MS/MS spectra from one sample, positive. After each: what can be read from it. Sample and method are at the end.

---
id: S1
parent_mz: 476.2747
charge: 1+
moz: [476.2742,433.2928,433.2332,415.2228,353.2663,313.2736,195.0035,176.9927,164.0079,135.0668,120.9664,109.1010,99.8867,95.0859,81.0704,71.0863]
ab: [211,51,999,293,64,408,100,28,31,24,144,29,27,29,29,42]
assignment: ["C21H44NNaO7P+ precursor",null,"C19H39NaO7P+ loss of C2H5N","C19H37NaO6P+ loss of C2H7NO","C19H38NaO4+ loss of C2H6NO3P","C19H37O3+ loss of C2H7NNaO4P","C3H9NaO6P+","C3H7NaO5P+",null,null,null,null,null,null,null,null]
Call: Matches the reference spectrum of LPE 16:0: C21H44NO7P, ion [M+Na]+. Belongs to lysophosphatidylethanolamine. RT 5.2 min.

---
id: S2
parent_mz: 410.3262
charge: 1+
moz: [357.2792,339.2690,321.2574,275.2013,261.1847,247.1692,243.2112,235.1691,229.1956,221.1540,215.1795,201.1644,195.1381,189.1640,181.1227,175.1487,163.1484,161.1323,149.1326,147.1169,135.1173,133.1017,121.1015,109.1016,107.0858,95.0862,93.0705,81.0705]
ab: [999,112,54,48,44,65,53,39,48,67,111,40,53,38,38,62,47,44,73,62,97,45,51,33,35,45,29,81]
assignment: ["C24H37O2+ loss of 2 H2O + NH3","C24H35O+ loss of H9NO3",null,null,null,null,null,null,null,"C14H21O2+ loss of C10H23NO2","C16H23+ loss of C8H21NO4",null,"C12H19O2+",null,null,"C13H19+","C12H19+","C12H17+","C11H17+","C11H15+","C10H15+","C10H13+","C9H13+",null,null,"C7H11+",null,"C6H9+"]
Call: [M+NH4]+ of C24H40O4: ChenoDeoxyCholic acid, CC(CCC(=O)O)C1CCC2C3C(O)CC4CC(O)CCC4(C)C3CCC12C, or an isomer much like it. Class: Steroids and steroid derivatives. RT 4.9 min.
Ranked candidates for C24H40O4 [M+NH4]+: Deoxycholic acid, CC(CCC(=O)O)C1CCC2C3CCC4CC(O)CCC4(C)C3CC(O)C12C: 30%; ChenoDeoxyCholic acid, CC(CCC(=O)O)C1CCC2C3C(O)CC4CC(O)CCC4(C)C3CCC12C: 11%; Hyodeoxycholic acid, CC(CCC(=O)O)C1CCC2C3CC(O)C4CC(O)CCC4(C)C3CCC12C: 9%; 11beta,12beta-Dihydroxy-5beta-cholan-24-oic Acid, CC(CCC(=O)O)C1CCC2C3CCC4CCCCC4(C)C3C(O)C(O)C12C: 5%; CC(CCC(=O)O)C1CCC2C3CCC4CC(O)CCC4(C)C3C(O)CC12C: 5%; none of these: 40%

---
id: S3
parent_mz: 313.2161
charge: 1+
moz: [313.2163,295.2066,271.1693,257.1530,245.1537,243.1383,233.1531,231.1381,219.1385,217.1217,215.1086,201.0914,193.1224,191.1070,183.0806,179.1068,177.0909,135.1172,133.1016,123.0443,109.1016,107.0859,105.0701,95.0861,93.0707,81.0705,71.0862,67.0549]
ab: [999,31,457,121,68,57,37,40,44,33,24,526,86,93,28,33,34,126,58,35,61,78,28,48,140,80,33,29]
assignment: ["C21H29O2+ precursor","C21H27O+ loss of H2O","C18H23O2+ loss of C3H6",null,"C16H21O2+ loss of C5H8","C16H19O2+ loss of C5H10",null,"C15H19O2+ loss of C6H10","C14H19O2+ loss of C7H10",null,null,"C13H13O2+ loss of C8H16","C12H17O2+ loss of C9H12","C12H15O2+ loss of C9H14","C13H11O+ loss of C8H18O","C11H15O2+ loss of C10H14","C11H13O2+ loss of C10H16","C10H15+ loss of C11H14O2","C10H13+ loss of C11H16O2","C7H7O2+ loss of C14H22","C8H13+","C8H11+","C8H9+","C7H11+","C7H9+","C6H9+","C5H11+","C5H7+"]
Call: The ion is C21H29O2+. RT 4.8 min.

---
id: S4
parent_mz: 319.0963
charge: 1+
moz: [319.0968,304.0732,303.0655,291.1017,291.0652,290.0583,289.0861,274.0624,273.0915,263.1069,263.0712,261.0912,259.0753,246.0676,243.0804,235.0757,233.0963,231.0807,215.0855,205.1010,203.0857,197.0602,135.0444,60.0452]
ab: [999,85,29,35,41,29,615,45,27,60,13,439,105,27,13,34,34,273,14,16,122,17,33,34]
assignment: ["C20H15O4+ precursor","C19H12O4+•","C19H11O4+ loss of CH4","C19H15O3+ loss of CO","C18H11O4+ loss of C2H4",null,"C19H13O3+ loss of CH2O",null,"C19H13O2+ loss of CH2O2","C18H15O2+ loss of C2O2",null,"C18H13O2+ loss of C2H2O2","C18H11O2+ loss of C2H4O2",null,null,"C16H11O2+ loss of C4H4O2","C17H13O+ loss of C3H2O3","C17H11O+ loss of C3H4O3",null,null,"C16H11+ loss of C4H4O4",null,"C8H7O2+ loss of C12H8O2",null]
Call: The ion is C20H15O4+. RT 4.8 min.
Ranked candidates for C20H16O5 [M+H-H2O]+: Cc1c(CO)cc2ccc3c(c2c1-c1ccc2c(c1)OCO2)OCO3: 27%; Cc1cc2ccc3c(c2c(-c2ccc4c(c2)OCO4)c1CO)OCO3: 9%; none of these: 64%

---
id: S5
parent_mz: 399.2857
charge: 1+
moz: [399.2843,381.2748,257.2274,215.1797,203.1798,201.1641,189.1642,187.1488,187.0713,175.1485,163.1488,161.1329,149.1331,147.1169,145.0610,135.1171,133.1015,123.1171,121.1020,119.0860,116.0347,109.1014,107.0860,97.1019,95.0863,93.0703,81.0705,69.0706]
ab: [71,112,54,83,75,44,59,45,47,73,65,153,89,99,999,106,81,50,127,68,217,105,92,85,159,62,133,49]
assignment: ["C21H39N2O5+ precursor","C21H37N2O4+ loss of H2O","C19H29+ loss of C2H10N2O5","C16H23+ loss of C5H16N2O5","C15H23+ loss of C6H16N2O5","C15H21+ loss of C6H18N2O5","C14H21+","C14H19+","C7H11N2O4+","C13H19+","C12H19+","C12H17+","C11H17+","C11H15+","C5H9N2O3+","C10H15+","C10H13+","C9H15+","C9H13+","C9H11+","C4H6NO3+","C8H13+","C8H11+","C7H13+","C7H11+","C7H9+","C6H9+","C5H9+"]
Call: Tentative composition C21H39N2O5+. This ion alone may not settle the call. RT 5.1 min.

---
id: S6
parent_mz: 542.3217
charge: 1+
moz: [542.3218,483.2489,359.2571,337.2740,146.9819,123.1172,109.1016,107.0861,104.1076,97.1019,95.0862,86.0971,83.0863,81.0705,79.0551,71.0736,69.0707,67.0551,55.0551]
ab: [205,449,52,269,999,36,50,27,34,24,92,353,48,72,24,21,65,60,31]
assignment: ["C26H50NNaO7P+ precursor","C23H41NaO7P+ loss of C3H9N","C21H36NaO3+ loss of C5H14NO4P","C21H37O3+","C2H5NaO4P+",null,"C8H13+",null,null,null,"C7H11+","C5H12N+","C6H11+","C6H9+",null,null,"C5H9+","C5H7+",null]
Call: Ion C26H50NNaO7P+, likely [M+Na]+ of C26H50NO7P; structure open. Class: Glycerophospholipids. RT 5.0 min.

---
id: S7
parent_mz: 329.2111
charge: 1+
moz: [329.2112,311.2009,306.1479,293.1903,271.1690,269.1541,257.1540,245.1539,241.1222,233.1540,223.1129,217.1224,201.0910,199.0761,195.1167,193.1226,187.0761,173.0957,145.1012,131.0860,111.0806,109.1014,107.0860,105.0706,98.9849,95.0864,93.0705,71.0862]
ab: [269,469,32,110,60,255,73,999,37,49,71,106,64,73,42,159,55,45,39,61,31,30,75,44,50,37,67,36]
assignment: ["C21H29O3+ precursor","C21H27O2+ loss of H2O",null,"C21H25O+ loss of 2 H2O",null,"C18H21O2+ loss of C3H8O","C17H21O2+ loss of C4H8O","C16H21O2+ loss of C5H8O",null,"C15H21O2+ loss of C6H8O",null,"C14H17O2+ loss of C7H12O","C13H13O2+ loss of C8H16O","C13H11O2+ loss of C8H18O","C15H15+ loss of C6H14O3","C12H17O2+ loss of C9H12O","C12H11O2+ loss of C9H18O","C12H13O+ loss of C9H16O2",null,"C10H11+ loss of C11H18O3",null,null,"C8H11+","C8H9+",null,null,"C7H9+",null]
Call: The ion is C21H29O3+. RT 4.6 min.

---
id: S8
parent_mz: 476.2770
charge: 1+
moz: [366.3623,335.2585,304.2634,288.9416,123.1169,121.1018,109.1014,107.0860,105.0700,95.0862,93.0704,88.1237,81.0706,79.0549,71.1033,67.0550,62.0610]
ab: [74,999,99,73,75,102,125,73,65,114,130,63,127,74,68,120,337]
assignment: [null,"C21H35O3+ loss of C2H8NO4P","C20H34NO+ loss of C3H9O6P",null,"C9H15+","C9H13+","C8H13+","C8H11+","C8H9+","C7H11+","C7H9+",null,"C6H9+","C6H7+",null,"C5H7+","C2H8NO+"]
Call: lysophosphatidylethanolamine; LPE 18:3; C23H42NO7P; [M+H]+. RT 4.8 min.

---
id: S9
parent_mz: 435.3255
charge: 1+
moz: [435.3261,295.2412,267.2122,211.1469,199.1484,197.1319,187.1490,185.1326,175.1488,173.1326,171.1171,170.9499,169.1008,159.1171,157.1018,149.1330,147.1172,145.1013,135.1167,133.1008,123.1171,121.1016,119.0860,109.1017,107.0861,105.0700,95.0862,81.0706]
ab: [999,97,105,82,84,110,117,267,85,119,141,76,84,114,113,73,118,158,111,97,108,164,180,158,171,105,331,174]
assignment: ["C30H43O2+ precursor",null,"C20H27+ loss of C10H16O2",null,"C15H19+",null,"C14H19+","C14H17+","C13H19+","C13H17+","C13H15+",null,null,"C12H15+","C12H13+","C11H17+","C11H15+","C11H13+","C10H15+","C10H13+","C9H15+","C9H13+","C9H11+","C8H13+","C8H11+","C8H9+","C7H11+","C6H9+"]
Call: The ion is C30H43O2+. Class: Prenol lipids. RT 4.6 min.

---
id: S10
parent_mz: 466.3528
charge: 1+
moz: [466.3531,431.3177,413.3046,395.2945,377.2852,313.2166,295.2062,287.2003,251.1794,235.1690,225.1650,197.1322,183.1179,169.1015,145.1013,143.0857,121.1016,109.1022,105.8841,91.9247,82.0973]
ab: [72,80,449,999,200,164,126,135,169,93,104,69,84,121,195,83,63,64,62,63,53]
assignment: ["C27H48NO5+ precursor","C27H43O4+ loss of H2O + NH3",null,"C27H39O2+ loss of H9NO3","C27H37O+ loss of H11NO4",null,null,null,"C19H23+",null,"C17H21+","C15H17+","C14H15+","C13H13+","C11H13+","C11H11+","C9H13+","C8H13+",null,null,null]
Call: Ion C27H48NO5+, likely [M+NH4]+ of C27H44O5; structure open. Class: Steroids and steroid derivatives. RT 4.7 min.
Ranked candidates for C27H44O5 [M+NH4]+: 3alpha,12alpha-Dihydroxy-7-oxo-5beta-cholestan-26-oic acid, CC(CCCC(C)C1CCC2C3C(=O)CC4CC(O)CCC4(C)C3CC(O)C12C)C(=O)O: 15%; CC1(C)CCC(C(C)(O)C2CCC3(O)C4=CCC5CC(O)C(O)CC5(C)C4CCC23C)O1: 4%; none of these: 81%

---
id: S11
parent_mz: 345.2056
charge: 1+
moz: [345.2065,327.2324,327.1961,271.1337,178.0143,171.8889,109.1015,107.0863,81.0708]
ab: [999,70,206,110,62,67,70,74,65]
assignment: ["C21H29O4+ precursor",null,"C21H27O3+ loss of H2O","C17H19O3+ loss of C4H10O",null,null,"C8H13+","C8H11+","C6H9+"]
Call: The ion is C21H29O4+. RT 4.6 min.
Ranked candidates for C21H28O4 [M+H]+: CCCCc1cc2c(c(O)c1C(=O)O)C=CC(C)(CCC=C(C)C)O2: 19%; C=C(C)C1CC23C(=O)C(C(=O)C(C)C)=C(O)C(C)(CC2C1(C)C)C3=O: 15%; CCCCc1cc2c(c(O)c1C(=O)O)C1C=C(C)CCC1C(C)(C)O2: 9%; none of these: 57%

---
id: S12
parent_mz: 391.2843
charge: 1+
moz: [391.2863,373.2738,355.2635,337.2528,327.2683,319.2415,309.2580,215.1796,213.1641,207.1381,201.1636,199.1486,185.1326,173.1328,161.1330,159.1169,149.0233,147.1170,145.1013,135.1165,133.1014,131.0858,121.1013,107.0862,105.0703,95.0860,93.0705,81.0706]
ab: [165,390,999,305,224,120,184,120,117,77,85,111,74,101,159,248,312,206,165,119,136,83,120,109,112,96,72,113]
assignment: ["C24H39O4+ precursor","C24H37O3+ loss of H2O","C24H35O2+ loss of 2 H2O","C24H33O+ loss of 3 H2O","C23H35O+ loss of CH2O2 + H2O",null,"C23H33+ loss of CH6O4","C16H23+ loss of C8H16O4","C16H21+ loss of C8H18O4","C13H19O2+ loss of C11H20O2","C15H21+ loss of C9H18O4","C15H19+ loss of C9H20O4","C14H17+","C13H17+","C12H17+","C12H15+","C8H5O3+","C11H15+","C11H13+","C10H15+","C10H13+","C10H11+","C9H13+","C8H11+","C8H9+","C7H11+","C7H9+","C6H9+"]
Call: The ion is C24H39O4+. Class: Steroids and steroid derivatives. RT 4.5 min.

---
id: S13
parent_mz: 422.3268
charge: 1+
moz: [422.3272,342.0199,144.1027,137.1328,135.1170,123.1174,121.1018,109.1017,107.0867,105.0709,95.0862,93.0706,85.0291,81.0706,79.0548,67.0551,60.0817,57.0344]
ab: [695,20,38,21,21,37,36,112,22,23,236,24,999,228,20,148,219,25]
assignment: ["C25H44NO4+ precursor",null,null,null,null,null,null,"C8H13+",null,null,"C7H11+",null,"C4H5O2+","C6H9+",null,"C5H7+","C3H10N+",null]
Call: The ion is C25H44NO4+. Class: Fatty Acyls. RT 5.1 min.

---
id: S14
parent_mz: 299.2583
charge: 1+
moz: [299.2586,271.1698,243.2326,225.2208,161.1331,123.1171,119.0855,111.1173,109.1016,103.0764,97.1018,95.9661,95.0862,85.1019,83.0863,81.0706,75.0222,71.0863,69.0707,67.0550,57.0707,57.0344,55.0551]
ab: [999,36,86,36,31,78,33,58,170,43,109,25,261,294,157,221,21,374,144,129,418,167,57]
assignment: ["C18H35O3+ precursor",null,"C15H31O2+ loss of C3H4O",null,"C12H17+ loss of C6H18O3","C9H15+ loss of C9H20O3","C9H11+ loss of C9H24O3","C8H15+ loss of C10H20O3","C8H13+ loss of C10H22O3","C5H11O2+ loss of C13H24O","C7H13+",null,"C7H11+","C6H13+","C6H11+","C6H9+",null,"C5H11+","C5H9+","C5H7+","C4H9+","C3H5O+","C4H7+"]
Call: The ion is C18H35O3+. Class: Glycerolipids. RT 4.8 min.

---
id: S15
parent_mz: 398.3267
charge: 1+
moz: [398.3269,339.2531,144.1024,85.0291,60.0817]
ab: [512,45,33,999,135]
assignment: ["C23H44NO4+ precursor","C20H35O4+ loss of C3H9N",null,"C4H5O2+","C3H10N+"]
Call: The ion is C23H44NO4+. Class: Fatty Acyls. RT 5.1 min.

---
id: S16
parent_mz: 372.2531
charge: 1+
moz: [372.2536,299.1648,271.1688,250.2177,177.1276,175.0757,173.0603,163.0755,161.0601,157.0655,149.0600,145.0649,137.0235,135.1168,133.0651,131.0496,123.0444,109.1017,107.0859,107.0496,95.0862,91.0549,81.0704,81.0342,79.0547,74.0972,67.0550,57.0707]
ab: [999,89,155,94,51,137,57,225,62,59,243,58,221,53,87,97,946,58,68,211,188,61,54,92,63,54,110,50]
assignment: ["C23H34NO3+ precursor","C19H23O3+ loss of C4H11N",null,"C16H28NO+ loss of C7H6O2","C12H17O+ loss of C11H17NO2","C11H11O2+ loss of C12H23NO","C11H9O2+ loss of C12H25NO","C10H11O2+","C10H9O2+","C11H9O+","C9H9O2+","C10H9O+","C7H5O3+","C10H15+","C9H9O+","C9H7O+","C7H7O2+","C8H13+","C8H11+","C7H7O+","C7H11+","C7H7+","C6H9+","C5H5O+","C6H7+","C4H12N+","C5H7+","C4H9+"]
Call: The ion is C23H34NO3+. Class: Phenols. RT 5.1 min.

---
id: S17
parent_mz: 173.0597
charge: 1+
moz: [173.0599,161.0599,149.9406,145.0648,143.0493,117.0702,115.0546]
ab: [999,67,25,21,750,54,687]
assignment: ["C11H9O2+ precursor",null,null,null,"C10H7O+ loss of CH2O","C9H9+ loss of C2O2","C9H7+ loss of C2H2O2"]
Call: The ion is C11H9O2+. RT 4.7 min.

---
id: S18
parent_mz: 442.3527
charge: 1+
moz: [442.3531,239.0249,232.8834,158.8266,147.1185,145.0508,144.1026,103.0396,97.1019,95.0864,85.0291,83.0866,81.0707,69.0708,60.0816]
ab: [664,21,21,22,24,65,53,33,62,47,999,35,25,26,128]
assignment: ["C25H48NO5+ precursor",null,null,null,null,"C6H9O4+","C7H14NO2+",null,"C7H13+","C7H11+","C4H5O2+",null,null,null,"C3H10N+"]
Call: Lipid: CAR 18:1;O (C25H47NO5, [M+H]+). RT 5.1 min.

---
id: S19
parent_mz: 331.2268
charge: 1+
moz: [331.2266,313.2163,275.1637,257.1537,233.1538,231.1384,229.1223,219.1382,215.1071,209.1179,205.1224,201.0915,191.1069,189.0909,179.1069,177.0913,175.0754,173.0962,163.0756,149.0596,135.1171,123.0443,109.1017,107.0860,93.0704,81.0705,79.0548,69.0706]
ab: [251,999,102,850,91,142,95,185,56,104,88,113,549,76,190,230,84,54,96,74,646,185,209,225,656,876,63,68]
assignment: ["C21H31O3+ precursor","C21H29O2+ loss of H2O",null,"C17H21O2+ loss of C4H10O","C15H21O2+ loss of C6H10O","C15H19O2+ loss of C6H12O","C15H17O2+ loss of C6H14O","C14H19O2+ loss of C7H12O","C14H15O2+ loss of C7H16O","C12H17O3+ loss of C9H14","C13H17O2+ loss of C8H14O","C13H13O2+ loss of C8H18O","C12H15O2+ loss of C9H16O","C12H13O2+ loss of C9H18O","C11H15O2+ loss of C10H16O","C11H13O2+ loss of C10H18O","C11H11O2+ loss of C10H20O","C12H13O+ loss of C9H18O2","C10H11O2+ loss of C11H20O","C9H9O2+ loss of C12H22O","C10H15+ loss of C11H16O3","C7H7O2+","C8H13+","C8H11+","C7H9+","C6H9+","C6H7+","C5H9+"]
Call: Ion C21H31O3+, likely [M+H]+ of C21H30O3; structure open. RT 4.8 min.
Ranked candidates for C21H30O3 [M+H]+: CC1=CCC2C(C1)c1c(O)cc(CCCC(C)O)cc1OC2(C)C: 5%; 3'-Hydroxy-THC, CCC(O)CCc1cc(O)c2c(c1)OC(C)(C)C1CCC(C)=CC21: 4%; CCCC(O)Cc1cc(O)c2c(c1)OC(C)(C)C1CC=C(C)CC21: 4%; 2''-hydroxycannabidiol, C=C(C)C1CCC(C)=CC1c1c(O)cc(CC(O)CCC)cc1O: 3%; 4''-hydroxycannabidiol, C=C(C)C1CCC(C)=CC1c1c(O)cc(CCCC(C)O)cc1O: 3%; none of these: 81%

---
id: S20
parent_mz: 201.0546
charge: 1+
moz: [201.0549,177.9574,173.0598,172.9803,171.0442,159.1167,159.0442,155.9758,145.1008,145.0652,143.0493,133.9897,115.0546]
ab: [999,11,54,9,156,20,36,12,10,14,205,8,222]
assignment: ["C12H9O3+ precursor",null,"C11H9O2+ loss of CO",null,"C11H7O2+ loss of CH2O",null,"C10H7O2+ loss of C2H2O",null,null,"C10H9O+ loss of C2O2","C10H7O+ loss of C2H2O2",null,"C9H7+ loss of C3H2O3"]
Call: The ion is C12H9O3+. Class: Benzodioxoles. RT 4.5 min.

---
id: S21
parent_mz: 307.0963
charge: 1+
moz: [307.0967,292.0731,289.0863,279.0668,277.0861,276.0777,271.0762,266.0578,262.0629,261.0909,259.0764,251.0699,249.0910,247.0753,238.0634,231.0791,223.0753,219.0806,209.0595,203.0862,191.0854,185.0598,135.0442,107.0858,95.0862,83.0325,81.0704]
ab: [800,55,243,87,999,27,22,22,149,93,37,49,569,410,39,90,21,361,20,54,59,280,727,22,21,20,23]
assignment: ["C19H15O4+ precursor",null,"C19H13O3+ loss of H2O","C17H11O4+ loss of C2H4","C18H13O3+ loss of CH2O",null,null,null,"C17H10O3+•","C18H13O2+ loss of CH2O2",null,null,"C17H13O2+ loss of C2H2O2","C17H11O2+ loss of C2H4O2",null,null,null,"C16H11O+ loss of C3H4O3",null,"C16H11+ loss of C3H4O4","C15H11+ loss of C4H4O4","C12H9O2+ loss of C7H6O2","C8H7O2+ loss of C11H8O2",null,null,null,null]
Call: The ion is C19H15O4+. RT 4.8 min.

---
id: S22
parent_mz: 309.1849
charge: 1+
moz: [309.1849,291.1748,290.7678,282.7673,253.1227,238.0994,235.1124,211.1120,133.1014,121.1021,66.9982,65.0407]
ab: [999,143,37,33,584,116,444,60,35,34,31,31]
assignment: ["C21H25O2+ precursor","C21H23O+ loss of H2O",null,null,"C17H17O2+ loss of C4H8","C16H14O2+•","C17H15O+ loss of C4H10O","C15H15O+ loss of C6H10O","C10H13+ loss of C11H12O2","C9H13+ loss of C12H12O2",null,null]
Call: Ion C21H25O2+, likely [M+H]+ of C21H24O2; structure open. RT 5.0 min.

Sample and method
Sample origin: Homo sapiens
MS platform: Q Exactive
Sample: treatment: anti-inflammatory diet; extract: methanol-water (1:1); time: visit T2; method: C18 reverse phase, ESI positive, Q Exactive; material: feces; clinical group: rheumatoid arthritis
Title: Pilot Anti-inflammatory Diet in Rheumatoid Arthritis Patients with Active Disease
